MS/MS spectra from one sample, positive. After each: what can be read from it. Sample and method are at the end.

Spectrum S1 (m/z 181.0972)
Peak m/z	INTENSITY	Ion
70.0658	120	C4H8N+
93.0701	49	C7H9+
121.0650	1000	C8H9O+
133.0763	25
135.0916	36
138.9861	25
153.1021	150	C8H13N2O+
153.1390	76
163.0870	28
181.0975	101	C9H13N2O2+ precursor
Annotation: The ion is C9H13N2O2+. It comes off at 1.2 min.

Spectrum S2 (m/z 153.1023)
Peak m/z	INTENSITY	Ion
70.0658	123	C4H8N+
82.9337	196
118.9548	110
123.0919	355	C7H11N2+
125.0346	125
125.0714	94	C6H9N2O+
135.0916	468	C8H11N2+
141.9707	75
147.9574	83
153.1022	1000	C8H13N2O+ precursor
Annotation: The ion is C8H13N2O+. It comes off at 1.3 min.

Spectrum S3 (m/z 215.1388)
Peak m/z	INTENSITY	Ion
56.0501	242	C3H6N+
58.0657	240	C3H8N+
83.0735	263
86.0970	595	C5H12N+
141.1022	666	C7H13N2O+
141.1384	226	C8H17N2+
169.1335	1000	C9H17N2O+
170.0961	308
187.1228	515
197.1282	471	C10H17N2O2+
Annotation: C10H19N2O3+; most likely C10H18N2O3 as [M+H]+. No structure assigned. It comes off at 1.4 min.
Candidates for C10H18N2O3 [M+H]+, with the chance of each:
- 3-butan-2-yl-6-(1-hydroxyethyl)piperazine-2,5-dione, CCC(C)C1NC(=O)C(C(C)O)NC1=O (in silico) (0.09)
- CC(C)CC1NC(=O)C(C(C)O)NC1=O (0.07)
- other (0.84)

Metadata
Organism or sample type: Escherichia coli
MS platform: Q Exactive HF
Preparation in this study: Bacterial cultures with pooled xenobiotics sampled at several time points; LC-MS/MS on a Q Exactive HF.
Time: time point 7
Method: Q Exactive HF
Study: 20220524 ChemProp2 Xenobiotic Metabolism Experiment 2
